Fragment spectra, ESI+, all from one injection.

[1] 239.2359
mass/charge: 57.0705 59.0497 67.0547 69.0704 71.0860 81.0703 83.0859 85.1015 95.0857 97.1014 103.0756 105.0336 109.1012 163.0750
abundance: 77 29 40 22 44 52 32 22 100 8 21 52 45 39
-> Ion formula C16H31O+; adduct and structure open. Confidence 1.00. RT 11.5 min.
Annotated peaks: 109.1012: C8H13+; 97.1014: C7H13+; 95.0857: C7H11+; 85.1015: C6H13+; 83.0859: C6H11+; 81.0703: C6H9+; 71.0860: C5H11+; 69.0704: C5H9+; 67.0547: C5H7+; 59.0497: C3H7O+; 57.0705: C4H9+

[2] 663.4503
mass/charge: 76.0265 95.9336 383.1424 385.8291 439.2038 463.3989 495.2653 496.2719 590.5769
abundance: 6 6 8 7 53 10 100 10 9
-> No confident match or formula. RT 11.5 min.

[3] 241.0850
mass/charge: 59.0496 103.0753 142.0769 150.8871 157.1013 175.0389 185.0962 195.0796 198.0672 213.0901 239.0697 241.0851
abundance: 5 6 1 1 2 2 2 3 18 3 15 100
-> Ion C15H13O3+, likely [M+H]+ of C15H12O3; structure open. Confidence 0.81. RT 11.8 min.
Annotated peaks: 241.0851: precursor; 213.0901: C14H13O2+ (CO lost); 198.0672: C13H10O2+•; 195.0796: C14H11O+ (CH2O2 lost); 185.0962: C13H13O+ (C2O2 lost); 175.0389: C10H7O3+ (C5H6 lost); 157.1013: C12H13+ (C3O3 lost); 59.0496: C3H7O+

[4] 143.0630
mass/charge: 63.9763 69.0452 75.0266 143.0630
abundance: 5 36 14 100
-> Ion C6H11N2S+, likely [M+H]+ of C6H10N2S; structure open. Confidence 0.90. RT 12.2 min.
Annotated peaks: 143.0630: precursor; 75.0266: C3H7S+ (C3H4N2 lost); 69.0452: C3H5N2+ (C3H6S lost)
Possible structures for C6H10N2S [M+H]+ (probability): 3-imidazol-1-ylpropane-1-thiol, SCCCn1ccnc1 0.24; 2-pyrazol-1-ylpropane-2-thiol, CC(C)(S)n1cccn1 0.06; 1-imidazol-1-ylpropane-2-thiol, CC(S)Cn1ccnc1 0.05; not listed 0.65

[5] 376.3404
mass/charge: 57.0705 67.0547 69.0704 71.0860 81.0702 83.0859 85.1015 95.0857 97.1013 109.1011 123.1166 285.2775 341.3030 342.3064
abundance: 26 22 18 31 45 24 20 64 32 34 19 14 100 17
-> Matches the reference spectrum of MG 18:0: C21H42O4, ion [M+NH4]+. The spectrum gives chain length, not branching or attachment site. RT 12.2 min.
Annotated peaks: 285.2775: C18H37O2+ (C3H9NO2 lost); 123.1166: C9H15+; 109.1011: C8H13+; 97.1013: C7H13+; 95.0857: C7H11+; 85.1015: C6H13+; 83.0859: C6H11+; 81.0702: C6H9+; 71.0860: C5H11+

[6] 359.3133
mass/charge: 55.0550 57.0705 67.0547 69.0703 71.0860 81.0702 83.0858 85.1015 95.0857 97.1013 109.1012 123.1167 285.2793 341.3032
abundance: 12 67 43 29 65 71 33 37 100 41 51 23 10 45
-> Lipid MG 18:0 (C21H42O4, [M+H]+), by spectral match. Branching and the place of the chain on the backbone are not determined. RT 12.4 min.
Annotated peaks: 285.2793: C18H37O2+ (C3H6O2 lost); 123.1167: C9H15+; 109.1012: C8H13+; 97.1013: C7H13+; 95.0857: C7H11+; 85.1015: C6H13+; 83.0858: C6H11+; 81.0702: C6H9+; 71.0860: C5H11+; 69.0703: C5H9+; 67.0547: C5H7+; 57.0705: C4H9+; 55.0550: C4H7+

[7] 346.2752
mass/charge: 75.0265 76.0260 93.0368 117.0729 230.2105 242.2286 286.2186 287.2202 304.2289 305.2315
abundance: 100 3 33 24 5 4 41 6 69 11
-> No annotation. RT 12.4 min.

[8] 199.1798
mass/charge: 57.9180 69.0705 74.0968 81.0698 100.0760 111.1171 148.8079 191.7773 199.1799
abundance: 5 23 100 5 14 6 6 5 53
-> Ion C11H23N2O+, likely [M+H]+ of C11H22N2O; structure open. Confidence 0.89. RT 12.7 min.
Annotated peaks: 199.1799: precursor; 111.1171: C8H15+ (C3H8N2O lost); 100.0760: C5H10NO+ (C6H13N lost); 81.0698: C6H9+; 74.0968: C4H12N+; 69.0705: C5H9+
Possible structures for C11H22N2O [M+H]+ (probability): 3-cyclohexyl-1,1-diethylurea, CCN(CC)C(=O)NC1CCCCC1 0.22; not listed 0.78

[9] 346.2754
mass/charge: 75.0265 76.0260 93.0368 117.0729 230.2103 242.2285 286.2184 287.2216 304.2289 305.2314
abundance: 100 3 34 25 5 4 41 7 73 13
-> Unassigned. RT 12.7 min.

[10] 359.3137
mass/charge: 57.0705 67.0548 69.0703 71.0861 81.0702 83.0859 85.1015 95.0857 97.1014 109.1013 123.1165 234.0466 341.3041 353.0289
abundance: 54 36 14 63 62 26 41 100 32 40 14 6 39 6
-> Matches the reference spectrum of MG 18:0: C21H42O4, ion [M+H]+. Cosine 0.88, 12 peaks. RT 12.7 min.
Annotated peaks: 341.3041: C21H41O3+ (H2O lost); 123.1165: C9H15+; 109.1013: C8H13+; 97.1014: C7H13+; 95.0857: C7H11+; 85.1015: C6H13+; 83.0859: C6H11+; 81.0702: C6H9+; 71.0861: C5H11+; 69.0703: C5H9+; 67.0548: C5H7+; 57.0705: C4H9+

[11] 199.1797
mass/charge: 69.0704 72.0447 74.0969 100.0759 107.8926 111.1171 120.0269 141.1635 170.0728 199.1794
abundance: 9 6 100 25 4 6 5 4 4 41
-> Ion C11H23N2O+, likely [M+H]+ of C11H22N2O; structure open. Confidence 0.94. RT 12.9 min.
Annotated peaks: 199.1794: precursor; 141.1635: C10H21+ (CH2N2O lost); 111.1171: C8H15+ (C3H8N2O lost); 100.0759: C5H10NO+ (C6H13N lost); 74.0969: C4H12N+; 72.0447: C3H6NO+; 69.0704: C5H9+
Possible structures for C11H22N2O [M+H]+ (probability): 3-cyclohexyl-1,1-diethylurea, CCN(CC)C(=O)NC1CCCCC1 0.20; not listed 0.80

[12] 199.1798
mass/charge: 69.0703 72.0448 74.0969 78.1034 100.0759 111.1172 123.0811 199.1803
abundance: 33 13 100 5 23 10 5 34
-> Best ion formula, uncertain: C11H23N2O+. Confidence 0.81. RT 13.1 min.
Annotated peaks: 199.1803: precursor; 111.1172: C8H15+ (C3H8N2O lost); 100.0759: C5H10NO+ (C6H13N lost); 74.0969: C4H12N+; 72.0448: C3H6NO+; 69.0703: C5H9+
Possible structures for C11H22N2O [M+H]+ (probability): N-(2,2,6,6-tetramethylpiperidin-4-yl)acetamide, CC(=O)NC1CC(C)(C)NC(C)(C)C1 0.14; 3-cyclohexyl-1,1-diethylurea, CCN(CC)C(=O)NC1CCCCC1 0.05; not listed 0.81

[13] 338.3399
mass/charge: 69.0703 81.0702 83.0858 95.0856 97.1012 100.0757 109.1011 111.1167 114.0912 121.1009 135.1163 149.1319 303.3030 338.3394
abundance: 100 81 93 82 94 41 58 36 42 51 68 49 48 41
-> Ion formula C22H44NO+; adduct and structure open. Likely class: Fatty Acyls. Possibly formed in the source. Confidence 1.00. RT 13.7 min.
Annotated peaks: 338.3394: precursor; 149.1319: C11H17+; 135.1163: C10H15+; 121.1009: C9H13+; 114.0912: C6H12NO+; 111.1167: C8H15+; 109.1011: C8H13+; 100.0757: C5H10NO+; 97.1012: C7H13+; 95.0856: C7H11+; 83.0858: C6H11+; 81.0702: C6H9+; 69.0703: C5H9+

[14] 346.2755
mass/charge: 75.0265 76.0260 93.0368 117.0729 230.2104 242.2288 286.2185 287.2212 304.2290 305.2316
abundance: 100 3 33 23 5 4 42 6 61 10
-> No annotation. RT 13.8 min.

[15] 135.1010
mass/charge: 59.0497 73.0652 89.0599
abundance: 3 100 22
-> Ion formula C6H15O3+; adduct and structure open. Confidence 1.00. RT 13.8 min.
Annotated peaks: 89.0599: C4H9O2+ (C2H6O lost); 73.0652: C4H9O+ (C2H6O2 lost)

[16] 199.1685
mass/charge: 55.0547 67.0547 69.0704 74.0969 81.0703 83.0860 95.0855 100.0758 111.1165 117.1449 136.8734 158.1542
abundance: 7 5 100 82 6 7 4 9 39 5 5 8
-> Ion C12H23O2+, likely [M+H]+ of C12H22O2; structure open. Confidence 0.96. RT 13.9 min.
Annotated peaks: 111.1165: C8H15+ (C4H8O2 lost); 95.0855: C7H11+; 83.0860: C6H11+; 81.0703: C6H9+; 69.0704: C5H9+; 67.0547: C5H7+; 55.0547: C4H7+

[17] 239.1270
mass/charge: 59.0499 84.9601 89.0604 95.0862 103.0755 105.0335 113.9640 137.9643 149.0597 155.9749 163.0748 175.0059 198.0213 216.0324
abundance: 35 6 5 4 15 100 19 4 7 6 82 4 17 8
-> Ion C13H19O4+, likely [M+H]+ of C13H18O4; structure open. Confidence 0.95. RT 14.4 min.
Annotated peaks: 163.0748: C10H11O2+ (C3H8O2 lost); 149.0597: C9H9O2+ (C4H10O2 lost); 105.0335: C7H5O+; 103.0755: C5H11O2+; 95.0862: C7H11+; 89.0604: C4H9O2+; 59.0499: C3H7O+
Possible structures for C13H18O4 [M+H]+ (probability): 2-[2-(2-methoxyethoxy)ethoxy]-1-phenylethanone, COCCOCCOCC(=O)c1ccccc1 0.14; 1-(2-hydroxypropoxy)propan-2-yl benzoate, CC(O)COCC(C)OC(=O)c1ccccc1 0.09; not listed 0.77

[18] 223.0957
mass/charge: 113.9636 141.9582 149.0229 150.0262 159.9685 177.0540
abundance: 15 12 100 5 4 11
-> Best structure, with high confidence: Diethyl phthalate, CCOC(=O)c1ccccc1C(=O)OCC (C12H14O4, [M+H]+). Confidence 0.95. RT 14.6 min.
Annotated peaks: 177.0540: C10H9O3+ (C2H6O lost); 149.0229: C8H5O3+ (C4H10O lost)
Possible structures for C12H14O4 [M+H]+ (probability): Diethyl phthalate, CCOC(=O)c1ccccc1C(=O)OCC 0.95; not listed 0.05

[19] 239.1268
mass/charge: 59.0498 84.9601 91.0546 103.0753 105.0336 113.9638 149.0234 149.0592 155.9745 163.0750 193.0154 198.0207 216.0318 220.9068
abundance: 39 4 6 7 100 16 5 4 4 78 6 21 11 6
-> Ion C13H19O4+, likely [M+H]+ of C13H18O4; structure open. Confidence 0.96. RT 14.6 min.
Annotated peaks: 163.0750: C10H11O2+ (C3H8O2 lost); 149.0592: C9H9O2+ (C4H10O2 lost); 105.0336: C7H5O+; 103.0753: C5H11O2+; 91.0546: C7H7+; 59.0498: C3H7O+
Possible structures for C13H18O4 [M+H]+ (probability): 2-[2-(2-methoxyethoxy)ethoxy]-1-phenylethanone, COCCOCCOCC(=O)c1ccccc1 0.14; 1-(2-hydroxypropoxy)propan-2-yl benzoate, CC(O)COCC(C)OC(=O)c1ccccc1 0.09; not listed 0.77

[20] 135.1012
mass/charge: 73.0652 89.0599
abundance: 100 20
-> Ion formula C6H15O3+; adduct and structure open. Likely class: Organooxygen compounds. Confidence 1.00. RT 14.7 min.
Annotated peaks: 89.0599: C4H9O2+ (C2H6O lost); 73.0652: C4H9O+ (C2H6O2 lost)

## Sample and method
Organisms in the study include: Bacteria, Fungi
MS platform: Q Exactive Plus
Preparation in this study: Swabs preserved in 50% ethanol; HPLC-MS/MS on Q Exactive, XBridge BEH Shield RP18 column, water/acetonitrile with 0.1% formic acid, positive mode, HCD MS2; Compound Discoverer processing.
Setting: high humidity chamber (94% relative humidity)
Material: building material coupon swab
Data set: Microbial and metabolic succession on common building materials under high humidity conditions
